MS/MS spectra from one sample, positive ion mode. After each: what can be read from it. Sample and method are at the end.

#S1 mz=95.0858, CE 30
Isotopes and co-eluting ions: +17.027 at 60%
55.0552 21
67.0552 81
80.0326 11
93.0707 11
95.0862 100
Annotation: Ion formula C7H11+; adduct and structure open. tR 8.0 min.
Peak formulas, by exact mass: 55.0552 = C4H7+ loss of C3H4; 67.0552 = C5H7+ loss of C2H4; 95.0862 = C7H11+ (precursor)

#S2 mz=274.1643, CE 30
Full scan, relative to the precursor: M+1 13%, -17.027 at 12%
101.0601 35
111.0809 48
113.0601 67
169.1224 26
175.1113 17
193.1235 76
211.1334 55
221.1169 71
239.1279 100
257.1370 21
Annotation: Ion C13H24NO5+, likely [M+NH4]+ of C13H20O5; structure open. tR 8.0 min.
Peak formulas, by exact mass: 101.0601 = C5H9O2+ loss of C8H15NO3; 111.0809 = C7H11O+ loss of C6H13NO4; 113.0601 = C6H9O2+ loss of C7H15NO3; 169.1224 = C10H17O2+ loss of C3H7NO3; 193.1235 = C12H17O2+ loss of CH7NO3; 211.1334 = C12H19O3+ loss of CH5NO2; 239.1279 = C13H19O4+ loss of H2O + NH3
Candidates for C13H20O5 [M+NH4]+, with the chance of each: CC1CC(C)(C2OC(=O)C(C)C(O)C2C)OC1=O 0.37; CC(=O)C1(C)CC2(O)CC(C)(C(C)=O)OC2(C)O1 0.08; not listed 0.55

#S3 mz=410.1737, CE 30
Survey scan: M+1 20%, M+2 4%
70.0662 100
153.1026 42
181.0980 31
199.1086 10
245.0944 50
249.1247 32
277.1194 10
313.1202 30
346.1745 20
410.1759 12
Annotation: Ion C19H28N3O5S+, likely [M+H]+ of C19H27N3O5S; structure open. Class: Polypeptides. tR 8.1 min.
Peak formulas, by exact mass: 70.0662 = C4H8N+; 153.1026 = C8H13N2O+; 181.0980 = C9H13N2O2+; 199.1086 = C9H15N2O3+; 249.1247 = C13H17N2O3+ loss of C6H11NO2S; 277.1194 = C14H17N2O4+ loss of C5H11NOS; 313.1202 = C17H17N2O4+ loss of C2H11NOS; 410.1759 = C19H28N3O5S+ (precursor)
Candidates for C19H27N3O5S [M+H]+, with the chance of each: CS(=O)CCC(NC(=O)C1CCCN1)C(=O)NC(Cc1ccccc1)C(=O)O (in silico) 0.22; not listed 0.78

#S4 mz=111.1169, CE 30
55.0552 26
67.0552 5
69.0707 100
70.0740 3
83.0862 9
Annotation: Ion formula C8H15+; adduct and structure open. tR 8.1 min.
Peak formulas, by exact mass: 55.0552 = C4H7+ loss of C4H8; 67.0552 = C5H7+ loss of C3H8; 69.0707 = C5H9+ loss of C3H6; 83.0862 = C6H11+ loss of C2H4

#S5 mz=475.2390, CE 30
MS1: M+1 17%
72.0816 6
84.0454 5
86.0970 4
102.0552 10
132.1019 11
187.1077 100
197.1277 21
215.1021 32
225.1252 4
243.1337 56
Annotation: Ion formula C20H35N4O9+; adduct and structure open. Class: Polypeptides. tR 8.2 min.
Peak formulas, by exact mass: 72.0816 = C4H10N+; 84.0454 = C4H6NO+; 86.0970 = C5H12N+; 102.0552 = C4H8NO2+; 132.1019 = C6H14NO2+; 187.1077 = C8H15N2O3+

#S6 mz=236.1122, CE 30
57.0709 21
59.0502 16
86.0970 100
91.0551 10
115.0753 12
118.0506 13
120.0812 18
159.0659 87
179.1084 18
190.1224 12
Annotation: Ion formula C9H18NO6+; adduct and structure open. tR 8.3 min.
Peak formulas, by exact mass: 57.0709 = C4H9+ loss of C5H9NO6; 59.0502 = C3H7O+ loss of C6H11NO5; 91.0551 = C7H7+ loss of C2H11NO6; 115.0753 = C6H11O2+ loss of C3H7NO4; 159.0659 = C7H11O4+ loss of C2H7NO2

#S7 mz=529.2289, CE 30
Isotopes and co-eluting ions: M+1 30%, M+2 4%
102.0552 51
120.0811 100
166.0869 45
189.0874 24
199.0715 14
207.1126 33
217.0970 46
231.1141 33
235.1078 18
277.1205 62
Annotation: Ion C26H33N4O8+, likely [M+H]+ of C26H32N4O8; structure open. tR 8.3 min.
Peak formulas, by exact mass: 102.0552 = C4H8NO2+; 120.0811 = C8H10N+; 166.0869 = C9H12NO2+; 189.0874 = C7H13N2O4+; 199.0715 = C8H11N2O4+; 207.1126 = C11H15N2O2+; 217.0970 = C12H13N2O2+; 231.1141 = C13H15N2O2+; 235.1078 = C12H15N2O3+
Candidates for C26H32N4O8 [M+H]+, with the chance of each: NC(Cc1ccccc1)C(=O)NC(CO)C(=O)NC(CCC(=O)O)C(=O)NC(Cc1ccccc1)C(=O)O (in silico) 0.07; NC(CCC(=O)O)C(=O)NC(Cc1ccccc1)C(=O)NC(CO)C(=O)NC(Cc1ccccc1)C(=O)O (in silico) 0.04; NC(Cc1ccccc1)C(=O)NC(CCC(=O)O)C(=O)NC(CO)C(=O)NC(Cc1ccccc1)C(=O)O (in silico) 0.03; not listed 0.86

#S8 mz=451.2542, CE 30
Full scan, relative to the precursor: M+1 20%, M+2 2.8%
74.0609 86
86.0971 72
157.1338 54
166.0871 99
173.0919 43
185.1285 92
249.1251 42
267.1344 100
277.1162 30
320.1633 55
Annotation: Ion C22H35N4O6+, likely [M+H]+ of C22H34N4O6; structure open. tR 8.3 min.
Peak formulas, by exact mass: 74.0609 = C3H8NO+; 86.0971 = C5H12N+; 157.1338 = C8H17N2O+; 166.0871 = C9H12NO2+; 173.0919 = C7H13N2O3+; 185.1285 = C9H17N2O2+; 249.1251 = C13H17N2O3+; 267.1344 = C13H19N2O4+ loss of C9H16N2O2; 277.1162 = C9H17N4O6+ loss of C13H18

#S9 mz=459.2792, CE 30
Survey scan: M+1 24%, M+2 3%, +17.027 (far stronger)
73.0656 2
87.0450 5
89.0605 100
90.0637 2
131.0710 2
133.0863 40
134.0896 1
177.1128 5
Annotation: C20H42O11, seen as [M+H]+; assigned to decaethylene glycol, OCCOCCOCCOCCOCCOCCOCCOCCOCCOCCO. Class: Organooxygen compounds. tR 8.3 min.
Peak formulas, by exact mass: 87.0450 = C4H7O2+; 89.0605 = C4H9O2+ (piece *CCOCCO); 133.0863 = C6H13O3+ (piece *CCOCCOCCO); 177.1128 = C8H17O4+ (piece *CCOCCOCCOCCO)
Candidates for C20H42O11 [M+H]+, with the chance of each: decaethylene glycol, OCCOCCOCCOCCOCCOCCOCCOCCOCCOCCO 0.92; not listed 0.08

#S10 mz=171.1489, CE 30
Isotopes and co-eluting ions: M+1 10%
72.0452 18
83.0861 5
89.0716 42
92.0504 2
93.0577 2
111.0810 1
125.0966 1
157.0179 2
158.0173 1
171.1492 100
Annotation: Ion formula C9H19N2O+; adduct and structure open. tR 8.3 min.
Peak formulas, by exact mass: 72.0452 = C3H6NO+ loss of C6H13N; 83.0861 = C6H11+ loss of C3H8N2O; 89.0716 = C3H9N2O+ loss of C6H10; 171.1492 = C9H19N2O+ (precursor)

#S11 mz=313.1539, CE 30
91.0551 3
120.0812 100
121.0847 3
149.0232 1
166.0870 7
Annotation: Phe-Phe, NC(Cc1ccccc1)C(=O)NC(Cc1ccccc1)C(=O)O or a close isomer (C18H20N2O3, [M+H]+). Class: Carboxylic acids and derivatives. tR 8.3 min.
Peak formulas, by exact mass: 120.0812 = C8H10N+ loss of C10H11NO3; 166.0870 = C9H12NO2+ loss of C9H9NO
Candidates for C18H20N2O3 [M+H]+, with the chance of each: Phe-Phe, NC(Cc1ccccc1)C(=O)NC(Cc1ccccc1)C(=O)O 0.96; not listed 0.04

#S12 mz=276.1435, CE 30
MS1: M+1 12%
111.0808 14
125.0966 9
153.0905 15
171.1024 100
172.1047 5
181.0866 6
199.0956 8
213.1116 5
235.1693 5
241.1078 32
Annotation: Ion C12H22NO6+, likely [M+NH4]+ of C12H18O6; structure open. tR 8.4 min.
Peak formulas, by exact mass: 111.0808 = C7H11O+ loss of C5H11NO5; 125.0966 = C8H13O+ loss of C4H9NO5; 171.1024 = C9H15O3+ loss of C3H7NO3; 181.0866 = C10H13O3+ loss of C2H9NO3; 241.1078 = C12H17O5+ loss of H2O + NH3

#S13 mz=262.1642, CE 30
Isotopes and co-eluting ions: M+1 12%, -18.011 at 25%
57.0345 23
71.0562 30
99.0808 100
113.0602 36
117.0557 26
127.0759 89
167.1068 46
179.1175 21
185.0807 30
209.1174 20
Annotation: Ion C12H24NO5+, likely [M+NH4]+ of C12H20O5; structure open. tR 8.4 min.
Peak formulas, by exact mass: 57.0345 = C3H5O+; 99.0808 = C6H11O+ loss of C6H13NO4; 113.0602 = C6H9O2+ loss of C6H15NO3; 117.0557 = C5H9O3+ loss of C7H15NO2; 127.0759 = C7H11O2+ loss of C5H13NO3; 167.1068 = C10H15O2+ loss of C2H9NO3; 185.0807 = C9H13O4+ loss of C3H11NO; 209.1174 = C12H17O3+ loss of 2 H2O + NH3

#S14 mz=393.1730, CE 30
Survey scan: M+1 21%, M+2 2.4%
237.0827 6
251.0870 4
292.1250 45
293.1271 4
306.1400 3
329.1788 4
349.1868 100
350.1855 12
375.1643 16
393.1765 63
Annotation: Putatively Sparfloxacin (C19H22F2N4O3, [M+H]+): CC1CN(c2c(F)c(N)c3c(=O)c(C(=O)O)cn(C4CC4)c3c2F)CC(C)N1 A positional isomer or stereoisomer could give the same spectrum. Class: Quinolines and derivatives. tR 8.5 min.
Peak formulas, by exact mass: 251.0870 = C17H12FO+ loss of C2H11FN4O2; 292.1250 = C18H15FN3+ loss of CH8FNO3; 306.1400 = C19H17FN3+ loss of H6FNO3; 375.1643 = C19H21F2N4O2+ loss of H2O; 393.1765 = C19H23F2N4O3+ (precursor)

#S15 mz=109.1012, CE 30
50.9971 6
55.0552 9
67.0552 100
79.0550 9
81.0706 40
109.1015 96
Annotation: Ion formula C8H13+; adduct and structure open. tR 8.5 min.
Peak formulas, by exact mass: 55.0552 = C4H7+ loss of C4H6; 67.0552 = C5H7+ loss of C3H6; 79.0550 = C6H7+ loss of C2H6; 81.0706 = C6H9+ loss of C2H4; 109.1015 = C8H13+ (precursor)

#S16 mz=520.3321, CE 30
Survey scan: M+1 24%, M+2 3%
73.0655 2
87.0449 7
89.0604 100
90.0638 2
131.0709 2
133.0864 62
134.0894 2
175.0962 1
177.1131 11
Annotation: Neutral formula C22H46O12 ([M+NH4]+); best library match undecaethylene glycol, SMILES OCCOCCOCCOCCOCCOCCOCCOCCOCCOCCOCCO. tR 8.6 min.
Peak formulas, by exact mass: 73.0655 = C4H9O+; 87.0449 = C4H7O2+; 89.0604 = C4H9O2+ (piece *CCOCCO); 131.0709 = C6H11O3+; 133.0864 = C6H13O3+ (piece *CCOCCOCCO); 175.0962 = C8H15O4+; 177.1131 = C8H17O4+ (piece *CCOCCOCCOCCO)

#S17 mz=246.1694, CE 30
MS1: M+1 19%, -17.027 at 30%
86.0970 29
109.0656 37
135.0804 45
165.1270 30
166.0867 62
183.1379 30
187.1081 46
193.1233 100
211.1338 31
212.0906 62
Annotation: Ion formula C12H24NO4+; adduct and structure open. tR 8.7 min.
Peak formulas, by exact mass: 109.0656 = C7H9O+ loss of C5H15NO3; 135.0804 = C9H11O+ loss of C3H13NO3; 165.1270 = C11H17O+ loss of CH7NO3; 166.0867 = C9H12NO2+ loss of C3H12O2; 183.1379 = C11H19O2+ loss of CH5NO2; 193.1233 = C12H17O2+ loss of 2 H2O + NH3; 211.1338 = C12H19O3+ loss of H2O + NH3

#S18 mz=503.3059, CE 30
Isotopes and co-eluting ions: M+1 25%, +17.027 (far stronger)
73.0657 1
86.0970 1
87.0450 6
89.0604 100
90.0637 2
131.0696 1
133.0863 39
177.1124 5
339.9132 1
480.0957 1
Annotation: [M+H]+, C22H46O12, OCCOCCOCCOCCOCCOCCOCCOCCOCCOCCOCCO, undecaethylene glycol [level 2]. tR 8.7 min.
Peak formulas, by exact mass: 87.0450 = C4H7O2+; 89.0604 = C4H9O2+ (piece *CCOCCO); 133.0863 = C6H13O3+ (piece *CCOCCOCCO); 177.1124 = C8H17O4+ (piece *CCOCCOCCOCCO)

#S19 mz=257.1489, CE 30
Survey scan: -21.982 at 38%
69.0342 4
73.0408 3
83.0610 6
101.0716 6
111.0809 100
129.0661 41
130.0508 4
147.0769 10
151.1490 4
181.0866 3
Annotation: Ion C12H21N2O4+, likely [M+H]+ of C12H20N2O4; structure open. tR 8.7 min.
Peak formulas, by exact mass: 83.0610 = C4H7N2+ loss of C8H14O4; 101.0716 = C4H9N2O+ loss of C8H12O3; 111.0809 = C7H11O+ loss of C5H10N2O3; 129.0661 = C5H9N2O2+ loss of C7H12O2; 130.0508 = C5H8NO3+ loss of C7H13NO; 147.0769 = C5H11N2O3+ loss of C7H10O
Candidates for C12H20N2O4 [M+H]+, with the chance of each: N(2)-[(2E)-3-methylhex-2-enoyl]-glutamine, CCCC(C)=CC(=O)NC(CCC(N)=O)C(=O)O 0.30; not listed 0.70

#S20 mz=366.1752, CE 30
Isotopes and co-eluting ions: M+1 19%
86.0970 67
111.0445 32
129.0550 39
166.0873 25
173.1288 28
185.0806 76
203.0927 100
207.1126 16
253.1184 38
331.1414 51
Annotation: Ion formula C15H28NO9+; adduct and structure open. tR 8.8 min.
Peak formulas, by exact mass: 111.0445 = C6H7O2+; 129.0550 = C6H9O3+; 166.0873 = C9H12NO2+; 185.0806 = C9H13O4+ loss of C6H15NO5; 203.0927 = C9H15O5+ loss of C6H13NO4

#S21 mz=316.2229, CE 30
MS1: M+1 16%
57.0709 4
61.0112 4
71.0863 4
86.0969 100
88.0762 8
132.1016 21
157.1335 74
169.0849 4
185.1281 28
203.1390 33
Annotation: Ion C15H30N3O4+, likely [M+H]+ of C15H29N3O4; structure open. tR 8.8 min.
Peak formulas, by exact mass: 57.0709 = C4H9+; 71.0863 = C5H11+; 86.0969 = C5H12N+; 88.0762 = C4H10NO+; 132.1016 = C6H14NO2+ loss of C9H16N2O2; 157.1335 = C8H17N2O+ loss of C7H13NO3; 203.1390 = C9H19N2O3+ loss of C6H11NO
Candidates for C15H29N3O4 [M+H]+, with the chance of each: Leu-Ala-Leu, CC(C)CC(N)C(=O)NC(C)C(=O)NC(CC(C)C)C(=O)O 0.13; not listed 0.87

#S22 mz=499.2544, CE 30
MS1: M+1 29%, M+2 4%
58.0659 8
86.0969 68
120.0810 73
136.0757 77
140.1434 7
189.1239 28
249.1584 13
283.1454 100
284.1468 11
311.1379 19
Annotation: Ion C26H35N4O6+, likely [M+H]+ of C26H34N4O6; structure open. Class: Polypeptides. tR 8.8 min.
Peak formulas, by exact mass: 58.0659 = C3H8N+; 86.0969 = C5H12N+; 120.0810 = C8H10N+; 136.0757 = C8H10NO+; 140.1434 = C9H18N+; 189.1239 = C8H17N2O3+; 283.1454 = C17H19N2O2+; 311.1379 = C15H21NO6+•
Candidates for C26H34N4O6 [M+H]+, with the chance of each: CCC(C)C(NC(=O)C(Cc1ccccc1)NC(=O)C(N)Cc1ccc(O)cc1)C(=O)NCC(=O)O (in silico) 0.15; not listed 0.85

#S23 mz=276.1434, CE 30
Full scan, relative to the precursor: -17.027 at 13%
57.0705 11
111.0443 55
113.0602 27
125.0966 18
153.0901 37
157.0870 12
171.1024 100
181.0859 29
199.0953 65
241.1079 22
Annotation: Ion C12H22NO6+, likely [M+NH4]+ of C12H18O6; structure open. tR 8.8 min.
Peak formulas, by exact mass: 57.0705 = C4H9+; 111.0443 = C6H7O2+ loss of C6H15NO4; 113.0602 = C6H9O2+ loss of C6H13NO4; 125.0966 = C8H13O+ loss of C4H9NO5; 157.0870 = C8H13O3+ loss of C4H9NO3; 171.1024 = C9H15O3+ loss of C3H7NO3; 181.0859 = C10H13O3+ loss of C2H9NO3; 241.1079 = C12H17O5+ loss of H2O + NH3

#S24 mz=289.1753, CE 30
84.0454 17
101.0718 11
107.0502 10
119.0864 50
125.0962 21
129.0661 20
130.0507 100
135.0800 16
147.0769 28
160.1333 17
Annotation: Ion C13H25N2O5+, likely [M+H]+ of C13H24N2O5; structure open. Class: Carboxylic acids and derivatives. tR 8.8 min.
Peak formulas, by exact mass: 84.0454 = C4H6NO+; 101.0718 = C4H9N2O+ loss of C9H16O4; 107.0502 = C7H7O+ loss of C6H18N2O4; 119.0864 = C9H11+ loss of C4H14N2O5; 125.0962 = C8H13O+ loss of C5H12N2O4; 129.0661 = C5H9N2O2+ loss of C8H16O3; 130.0507 = C5H8NO3+ loss of C8H17NO2; 135.0800 = C9H11O+ loss of C4H14N2O4; 147.0769 = C5H11N2O3+ loss of C8H14O2; 160.1333 = C8H18NO2+ loss of C5H7NO3
Candidates for C13H24N2O5 [M+H]+, with the chance of each: 5-amino-2-(3-hydroxyoctanoylamino)-5-oxopentanoic acid, CCCCCC(O)CC(=O)NC(CCC(N)=O)C(=O)O (in silico) 0.20; not listed 0.80

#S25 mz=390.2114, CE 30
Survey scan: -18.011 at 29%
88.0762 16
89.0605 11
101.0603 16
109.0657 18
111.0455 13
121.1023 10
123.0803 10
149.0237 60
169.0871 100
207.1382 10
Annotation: Ion formula C18H32NO8+; adduct and structure open. tR 8.9 min.
Peak formulas, by exact mass: 89.0605 = C4H9O2+; 101.0603 = C5H9O2+; 109.0657 = C7H9O+; 121.1023 = C9H13+; 123.0803 = C8H11O+; 149.0237 = C8H5O3+; 169.0871 = C9H13O3+; 207.1382 = C13H19O2+ loss of C5H13NO6

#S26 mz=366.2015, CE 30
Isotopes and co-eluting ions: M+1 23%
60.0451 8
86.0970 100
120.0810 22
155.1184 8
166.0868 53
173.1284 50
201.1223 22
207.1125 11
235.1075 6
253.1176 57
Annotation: Ion C18H28N3O5+, likely [M+H]+ of C18H27N3O5; structure open. tR 8.9 min.
Peak formulas, by exact mass: 60.0451 = C2H6NO+; 86.0970 = C5H12N+; 120.0810 = C8H10N+; 155.1184 = C8H15N2O+; 166.0868 = C9H12NO2+; 173.1284 = C8H17N2O2+ loss of C10H11NO3; 235.1075 = C12H15N2O3+ loss of C6H13NO2
Candidates for C18H27N3O5 [M+H]+, with the chance of each: Ile-Ser-Phe, CCC(C)C(N)C(=O)NC(CO)C(=O)NC(Cc1ccccc1)C(=O)O 0.50; Leu-Ser-Phe, CC(C)CC(N)C(=O)NC(CO)C(=O)NC(Cc1ccccc1)C(=O)O 0.12; not listed 0.38

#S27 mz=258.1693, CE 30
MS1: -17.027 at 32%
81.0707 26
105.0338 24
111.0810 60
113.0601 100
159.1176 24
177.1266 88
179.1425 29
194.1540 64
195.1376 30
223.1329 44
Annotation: Ion formula C13H24NO4+; adduct and structure open. tR 8.9 min.
Peak formulas, by exact mass: 81.0707 = C6H9+ loss of C7H15NO4; 105.0338 = C7H5O+ loss of C6H19NO3; 111.0810 = C7H11O+ loss of C6H13NO3; 113.0601 = C6H9O2+ loss of C7H15NO2; 159.1176 = C12H15+ loss of CH9NO4; 194.1540 = C12H20NO+ loss of CH2O2 + H2O; 223.1329 = C13H19O3+ loss of H2O + NH3

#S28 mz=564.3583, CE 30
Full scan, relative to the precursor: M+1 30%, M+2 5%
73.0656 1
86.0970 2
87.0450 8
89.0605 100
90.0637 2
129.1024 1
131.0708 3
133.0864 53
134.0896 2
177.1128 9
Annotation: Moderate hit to dodecaethylene glycol, C(COCCOCCOCCO)OCCOCCOCCOCCOCCOCCOCCOCCO; C24H50O13 as [M+NH4]+. The formula is firmer than the structure. tR 9.0 min.
Peak formulas, by exact mass: 73.0656 = C4H9O+; 87.0450 = C4H7O2+; 89.0605 = C4H9O2+; 131.0708 = C6H11O3+; 133.0864 = C6H13O3+; 177.1128 = C8H17O4+

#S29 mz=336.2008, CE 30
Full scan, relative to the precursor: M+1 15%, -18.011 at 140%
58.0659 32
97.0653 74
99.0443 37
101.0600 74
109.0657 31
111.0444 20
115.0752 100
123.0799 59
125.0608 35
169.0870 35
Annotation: Ion formula C15H30NO7+; adduct and structure open. tR 9.0 min.
Peak formulas, by exact mass: 97.0653 = C6H9O+; 99.0443 = C5H7O2+; 101.0600 = C5H9O2+; 109.0657 = C7H9O+; 111.0444 = C6H7O2+; 115.0752 = C6H11O2+; 123.0799 = C8H11O+; 125.0608 = C7H9O2+; 169.0870 = C9H13O3+ loss of C6H17NO4

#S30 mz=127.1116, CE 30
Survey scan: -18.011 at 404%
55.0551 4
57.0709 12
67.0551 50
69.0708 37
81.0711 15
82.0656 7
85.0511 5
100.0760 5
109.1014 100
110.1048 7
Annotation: Ion formula C8H15O+; adduct and structure open. tR 9.1 min.
Peak formulas, by exact mass: 57.0709 = C4H9+ loss of C4H6O; 67.0551 = C5H7+ loss of C3H8O; 69.0708 = C5H9+ loss of C3H6O; 81.0711 = C6H9+ loss of C2H6O; 109.1014 = C8H13+ loss of H2O
Candidates for C8H14O [M+H]+, with the chance of each: sulcatone, CC(=O)CCC=C(C)C 0.16; 5-Octen-2-one, CCC=CCCC(C)=O 0.05; 5-Methyl-5-hepten-2-one, CC=C(C)CCC(C)=O 0.05; not listed 0.74

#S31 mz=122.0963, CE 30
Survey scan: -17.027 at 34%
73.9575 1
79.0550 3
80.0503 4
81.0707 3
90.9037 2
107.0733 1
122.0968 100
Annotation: Ion formula C8H12N+; adduct and structure open. tR 9.2 min.
Peak formulas, by exact mass: 79.0550 = C6H7+ loss of C2H5N; 80.0503 = C5H6N+ loss of C3H6; 81.0707 = C6H9+ loss of C2H3N; 107.0733 = C7H9N+•; 122.0968 = C8H12N+ (precursor)

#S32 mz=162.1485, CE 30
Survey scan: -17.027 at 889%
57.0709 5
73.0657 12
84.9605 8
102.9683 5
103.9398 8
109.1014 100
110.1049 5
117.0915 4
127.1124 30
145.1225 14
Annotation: Ion C8H20NO2+, likely [M+NH4]+ of C8H16O2; structure open. tR 9.2 min.
Peak formulas, by exact mass: 57.0709 = C4H9+ loss of C4H11NO2; 73.0657 = C4H9O+ loss of C4H11NO; 109.1014 = C8H13+ loss of 2 H2O + NH3; 127.1124 = C8H15O+ loss of H2O + NH3; 145.1225 = C8H17O2+ loss of NH3

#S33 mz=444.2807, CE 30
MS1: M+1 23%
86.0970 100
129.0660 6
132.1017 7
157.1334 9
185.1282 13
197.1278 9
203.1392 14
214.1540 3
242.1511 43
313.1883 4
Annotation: Ion C20H38N5O6+, likely [M+H]+ of C20H37N5O6; structure open. tR 9.2 min.
Peak formulas, by exact mass: 86.0970 = C5H12N+; 129.0660 = C5H9N2O2+; 132.1017 = C6H14NO2+; 157.1334 = C8H17N2O+; 185.1282 = C9H17N2O2+; 203.1392 = C9H19N2O3+; 242.1511 = C11H20N3O3+

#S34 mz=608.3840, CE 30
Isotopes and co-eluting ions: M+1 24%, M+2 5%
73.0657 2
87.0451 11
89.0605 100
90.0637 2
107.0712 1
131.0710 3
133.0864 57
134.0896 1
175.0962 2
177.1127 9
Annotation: Formula C26H54O14, ion [M+NH4]+. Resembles HO-PEG13-OH (OCCOCCOCCOCCOCCOCCOCCOCCOCCOCCOCCOCCOCCO) but not peak for peak; possibly an isomer. tR 9.3 min.
Peak formulas, by exact mass: 73.0657 = C4H9O+; 87.0451 = C4H7O2+; 89.0605 = C4H9O2+; 133.0864 = C6H13O3+; 177.1127 = C8H17O4+

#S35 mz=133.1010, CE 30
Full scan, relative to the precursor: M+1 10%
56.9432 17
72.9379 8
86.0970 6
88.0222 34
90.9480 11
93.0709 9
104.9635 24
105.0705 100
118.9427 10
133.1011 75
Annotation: Ion formula C10H13+; adduct and structure open. tR 9.4 min.
Peak formulas, by exact mass: 93.0709 = C7H9+ loss of C3H4; 105.0705 = C8H9+ loss of C2H4; 133.1011 = C10H13+ (precursor)

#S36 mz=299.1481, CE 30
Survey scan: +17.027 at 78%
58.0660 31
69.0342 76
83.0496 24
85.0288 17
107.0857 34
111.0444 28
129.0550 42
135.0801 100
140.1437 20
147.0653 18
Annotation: Ion C15H23O6+, likely [M+H]+ of C15H22O6; structure open. tR 9.4 min.
Peak formulas, by exact mass: 69.0342 = C4H5O+; 83.0496 = C5H7O+; 85.0288 = C4H5O2+; 107.0857 = C8H11+ loss of C7H12O6; 111.0444 = C6H7O2+ loss of C9H16O4; 129.0550 = C6H9O3+ loss of C9H14O3; 135.0801 = C9H11O+ loss of C6H12O5; 147.0653 = C6H11O4+ loss of C9H12O2
Candidates for C15H22O6 [M+H]+, with the chance of each: Cc1ccc(C2OCC(O)C(C(O)C(O)CO)O2)cc1C 0.14; Cc1ccc(C2OC(CO)C(O)C(C(O)CO)O2)cc1C 0.11; Cc1ccc(C2OCC(O)C(C(O)C(O)CO)O2)c(C)c1 0.05; not listed 0.70

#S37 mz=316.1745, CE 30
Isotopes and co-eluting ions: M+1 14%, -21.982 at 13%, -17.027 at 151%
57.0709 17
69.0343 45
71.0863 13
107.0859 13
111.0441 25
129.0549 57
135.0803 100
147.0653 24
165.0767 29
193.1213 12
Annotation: Ion C15H26NO6+, likely [M+NH4]+ of C15H22O6; structure open. tR 9.4 min.
Peak formulas, by exact mass: 57.0709 = C4H9+; 69.0343 = C4H5O+; 71.0863 = C5H11+; 107.0859 = C8H11+; 111.0441 = C6H7O2+; 129.0549 = C6H9O3+ loss of C9H17NO3; 135.0803 = C9H11O+ loss of C6H15NO5; 147.0653 = C6H11O4+ loss of C9H15NO2; 165.0767 = C6H13O5+ loss of C9H13NO

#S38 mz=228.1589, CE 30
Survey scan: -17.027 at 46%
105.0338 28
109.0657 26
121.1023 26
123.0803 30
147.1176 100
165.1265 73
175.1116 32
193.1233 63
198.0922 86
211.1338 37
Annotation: Ion C12H22NO3+, likely [M+NH4]+ of C12H18O3; structure open. tR 9.4 min.
Peak formulas, by exact mass: 105.0338 = C7H5O+ loss of C5H17NO2; 109.0657 = C7H9O+ loss of C5H13NO2; 121.1023 = C9H13+ loss of C3H9NO3; 123.0803 = C8H11O+ loss of C4H11NO2; 147.1176 = C11H15+ loss of CH7NO3; 175.1116 = C12H15O+ loss of 2 H2O + NH3; 193.1233 = C12H17O2+ loss of H2O + NH3; 211.1338 = C12H19O3+ loss of NH3

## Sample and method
Species: Homo sapiens
Acquired on: Agilent 6545 QTOF
This injection: genotype: KDM2B knockdown (shKDM2B); strain: MDA-MB-231; material: breast cancer cells; extract: 80% methanol; chromatography: Reversed phase; Agilent InfityLab Poroshell 120 SB-C18 (100 x 2.1mm, 2.7um)
Data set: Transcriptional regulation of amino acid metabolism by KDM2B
